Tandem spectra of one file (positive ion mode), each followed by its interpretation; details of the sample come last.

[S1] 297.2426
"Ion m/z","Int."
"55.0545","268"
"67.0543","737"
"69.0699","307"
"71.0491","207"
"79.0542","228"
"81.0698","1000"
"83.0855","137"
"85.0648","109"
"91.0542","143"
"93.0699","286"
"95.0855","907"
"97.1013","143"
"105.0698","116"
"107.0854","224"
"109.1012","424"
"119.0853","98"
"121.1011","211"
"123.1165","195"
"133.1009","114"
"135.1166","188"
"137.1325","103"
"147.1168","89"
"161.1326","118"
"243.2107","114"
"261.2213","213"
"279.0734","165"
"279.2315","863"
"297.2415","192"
Ion formula C18H33O3+; adduct and structure open. Confidence 1.00. It comes off at 410 s.
Peak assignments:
- m/z 55.0545 C4H7+
- m/z 67.0543 C5H7+
- m/z 69.0699 C5H9+
- m/z 71.0491 C4H7O+
- m/z 79.0542 C6H7+
- m/z 81.0698 C6H9+
- m/z 83.0855 C6H11+
- m/z 85.0648 C5H9O+
- m/z 91.0542 C7H7+
- m/z 93.0699 C7H9+
- m/z 95.0855 C7H11+
- m/z 97.1013 C7H13+
- m/z 105.0698 C8H9+ (loss of C10H24O3)
- m/z 107.0854 C8H11+ (loss of C10H22O3)
- m/z 109.1012 C8H13+ (loss of C10H20O3)
- m/z 119.0853 C9H11+ (loss of C9H22O3)
- m/z 121.1011 C9H13+ (loss of C9H20O3)
- m/z 123.1165 C9H15+ (loss of C9H18O3)
- m/z 133.1009 C10H13+ (loss of C8H20O3)
- m/z 135.1166 C10H15+ (loss of C8H18O3)
- m/z 137.1325 C10H17+ (loss of C8H16O3)
- m/z 147.1168 C11H15+ (loss of C7H18O3)
- m/z 161.1326 C12H17+ (loss of C6H16O3)
- m/z 243.2107 C18H27+ (loss of 3 H2O)
- m/z 261.2213 C18H29O+ (loss of 2 H2O)
- m/z 279.2315 C18H31O2+ (loss of H2O)
- m/z 297.2415 C18H33O3+ (precursor)

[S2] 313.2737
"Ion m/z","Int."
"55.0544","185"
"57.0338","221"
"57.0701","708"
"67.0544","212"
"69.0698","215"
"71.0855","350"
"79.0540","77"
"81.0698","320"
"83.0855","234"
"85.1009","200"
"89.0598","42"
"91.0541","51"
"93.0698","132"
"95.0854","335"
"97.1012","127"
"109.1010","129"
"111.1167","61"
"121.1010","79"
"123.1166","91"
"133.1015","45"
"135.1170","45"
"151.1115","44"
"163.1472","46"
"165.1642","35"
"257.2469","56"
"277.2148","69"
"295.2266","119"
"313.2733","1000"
Ion formula C19H37O3+; adduct and structure open. Class: Glycerolipids. Confidence 1.00. It comes off at 410 s.
Peak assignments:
- m/z 55.0544 C4H7+
- m/z 57.0338 C3H5O+
- m/z 57.0701 C4H9+
- m/z 67.0544 C5H7+
- m/z 69.0698 C5H9+
- m/z 71.0855 C5H11+
- m/z 79.0540 C6H7+
- m/z 81.0698 C6H9+
- m/z 83.0855 C6H11+
- m/z 85.1009 C6H13+
- m/z 91.0541 C7H7+
- m/z 93.0698 C7H9+
- m/z 95.0854 C7H11+
- m/z 97.1012 C7H13+
- m/z 109.1010 C8H13+
- m/z 111.1167 C8H15+
- m/z 121.1010 C9H13+ (loss of C10H24O3)
- m/z 123.1166 C9H15+ (loss of C10H22O3)
- m/z 133.1015 C10H13+ (loss of C9H24O3)
- m/z 135.1170 C10H15+ (loss of C9H22O3)
- m/z 151.1115 C10H15O+ (loss of C9H22O2)
- m/z 163.1472 C12H19+ (loss of C7H18O3)
- m/z 165.1642 C12H21+ (loss of C7H16O3)
- m/z 257.2469 C16H33O2+ (loss of C3H4O)
- m/z 313.2733 C19H37O3+ (precursor)

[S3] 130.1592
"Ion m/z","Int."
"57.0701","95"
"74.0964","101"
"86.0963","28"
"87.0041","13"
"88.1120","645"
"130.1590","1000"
Ion formula C8H20N+; adduct and structure open. Confidence 1.00. It comes off at 410 s.
Peak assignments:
- m/z 57.0701 C4H9+ (loss of C4H11N)
- m/z 74.0964 C4H12N+ (loss of C4H8)
- m/z 86.0963 C5H12N+ (loss of C3H8)
- m/z 88.1120 C5H14N+ (loss of C3H6)
- m/z 130.1590 C8H20N+ (precursor)

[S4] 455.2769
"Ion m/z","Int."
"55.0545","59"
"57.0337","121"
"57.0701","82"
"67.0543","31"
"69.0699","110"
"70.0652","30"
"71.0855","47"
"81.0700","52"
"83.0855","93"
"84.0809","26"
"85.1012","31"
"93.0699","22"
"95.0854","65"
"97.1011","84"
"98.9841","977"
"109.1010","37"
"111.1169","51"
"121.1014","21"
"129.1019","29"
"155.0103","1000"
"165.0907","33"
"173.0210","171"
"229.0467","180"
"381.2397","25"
Ion formula C21H44O8P+; adduct and structure open. Class: Glycerophospholipids. Confidence 0.98. It comes off at 411 s.
Peak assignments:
- m/z 55.0545 C4H7+
- m/z 57.0337 C3H5O+
- m/z 57.0701 C4H9+
- m/z 69.0699 C5H9+
- m/z 71.0855 C5H11+
- m/z 81.0700 C6H9+
- m/z 83.0855 C6H11+
- m/z 95.0854 C7H11+
- m/z 97.1011 C7H13+
- m/z 98.9841 H4O4P+
- m/z 111.1169 C8H15+
- m/z 155.0103 C3H8O5P+
- m/z 173.0210 C3H10O6P+
- m/z 229.0467 C6H14O7P+

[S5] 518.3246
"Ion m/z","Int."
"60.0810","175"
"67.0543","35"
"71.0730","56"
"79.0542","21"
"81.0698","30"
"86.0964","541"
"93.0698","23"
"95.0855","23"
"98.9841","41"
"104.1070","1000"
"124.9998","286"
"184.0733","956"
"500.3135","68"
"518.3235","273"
LPC 18:3, C26H48NO7P, [M+H]+; lysophosphatidylcholine by its class-specific fragments. It comes off at 412 s.
Peak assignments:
- m/z 60.0810 C3H10N+
- m/z 86.0964 C5H12N+
- m/z 98.9841 H4O4P+
- m/z 104.1070 C5H14NO+
- m/z 124.9998 C2H6O4P+
- m/z 184.0733 C5H15NO4P+
- m/z 500.3135 C26H47NO6P+ (loss of H2O)
- m/z 518.3235 C26H49NO7P+ (precursor)

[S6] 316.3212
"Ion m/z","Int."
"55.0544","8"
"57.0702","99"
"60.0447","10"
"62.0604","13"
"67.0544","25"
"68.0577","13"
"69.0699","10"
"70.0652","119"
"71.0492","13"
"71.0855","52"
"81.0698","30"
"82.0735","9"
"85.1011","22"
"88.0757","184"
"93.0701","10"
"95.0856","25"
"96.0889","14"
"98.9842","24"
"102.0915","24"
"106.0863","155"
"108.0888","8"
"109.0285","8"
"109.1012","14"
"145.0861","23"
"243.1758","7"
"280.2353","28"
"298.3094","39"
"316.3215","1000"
Ion formula C19H42NO2+; adduct and structure open. Confidence 1.00. It comes off at 412 s.
Peak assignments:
- m/z 55.0544 C4H7+
- m/z 57.0702 C4H9+
- m/z 67.0544 C5H7+
- m/z 69.0699 C5H9+
- m/z 71.0492 C4H7O+
- m/z 71.0855 C5H11+
- m/z 81.0698 C6H9+
- m/z 85.1011 C6H13+
- m/z 93.0701 C7H9+
- m/z 95.0856 C7H11+
- m/z 109.1012 C8H13+
- m/z 298.3094 C19H40NO+ (loss of H2O)
- m/z 316.3215 C19H42NO2+ (precursor)

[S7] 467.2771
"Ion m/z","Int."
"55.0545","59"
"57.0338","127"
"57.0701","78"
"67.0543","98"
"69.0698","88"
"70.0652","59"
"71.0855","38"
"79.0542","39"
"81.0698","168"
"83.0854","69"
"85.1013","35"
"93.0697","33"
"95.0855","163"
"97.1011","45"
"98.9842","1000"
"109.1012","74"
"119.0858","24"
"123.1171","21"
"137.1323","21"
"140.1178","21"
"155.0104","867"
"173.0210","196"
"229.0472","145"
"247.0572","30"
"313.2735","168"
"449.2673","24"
Likely formula C22H43O8P ([M+H]+, ion C22H44O8P+). Class: Glycerophospholipids. Confidence 0.91. It comes off at 413 s.
Peak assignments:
- m/z 55.0545 C4H7+
- m/z 57.0338 C3H5O+
- m/z 57.0701 C4H9+
- m/z 67.0543 C5H7+
- m/z 69.0698 C5H9+
- m/z 81.0698 C6H9+
- m/z 83.0854 C6H11+
- m/z 95.0855 C7H11+
- m/z 97.1011 C7H13+
- m/z 98.9842 H4O4P+
- m/z 109.1012 C8H13+
- m/z 155.0104 C3H8O5P+
- m/z 173.0210 C3H10O6P+
- m/z 229.0472 C6H14O7P+
- m/z 313.2735 C19H37O3+ (loss of C3H7O5P)

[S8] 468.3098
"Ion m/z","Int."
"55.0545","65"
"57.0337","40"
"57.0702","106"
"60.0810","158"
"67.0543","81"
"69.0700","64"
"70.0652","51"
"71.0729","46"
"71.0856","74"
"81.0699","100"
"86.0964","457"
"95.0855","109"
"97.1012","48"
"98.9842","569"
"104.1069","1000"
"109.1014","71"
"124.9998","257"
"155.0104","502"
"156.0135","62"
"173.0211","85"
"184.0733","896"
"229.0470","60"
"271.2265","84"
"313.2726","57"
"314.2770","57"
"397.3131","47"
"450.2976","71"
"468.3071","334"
Fragments are those of a lysophosphatidylcholine. Mass fits LPC 14:0, C22H46NO7P, as [M+H]+. The spectrum gives chain length, not branching or attachment site. It comes off at 413 s.
Peak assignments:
- m/z 55.0545 C4H7+
- m/z 57.0337 C3H5O+
- m/z 57.0702 C4H9+
- m/z 60.0810 C3H10N+
- m/z 67.0543 C5H7+
- m/z 69.0700 C5H9+
- m/z 70.0652 C4H8N+
- m/z 71.0856 C5H11+
- m/z 81.0699 C6H9+
- m/z 86.0964 C5H12N+
- m/z 95.0855 C7H11+
- m/z 97.1012 C7H13+
- m/z 98.9842 H4O4P+
- m/z 104.1069 C5H14NO+
- m/z 109.1014 C8H13+
- m/z 124.9998 C2H6O4P+
- m/z 155.0104 C3H8O5P+
- m/z 173.0211 C3H10O6P+
- m/z 184.0733 C5H15NO4P+
- m/z 229.0470 C6H14O7P+
- m/z 271.2265 C16H31O3+ (loss of C6H16NO4P)
- m/z 313.2726 C19H37O3+ (loss of C3H10NO4P)
- m/z 450.2976 C22H45NO6P+ (loss of H2O)
- m/z 468.3071 C22H47NO7P+ (precursor)

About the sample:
Organism: Mus musculus
Mass spectrometer: Q Exactive
Sample: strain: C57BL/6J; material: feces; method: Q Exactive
Title: Hyperglycemic Gut Antibiotic Resilience
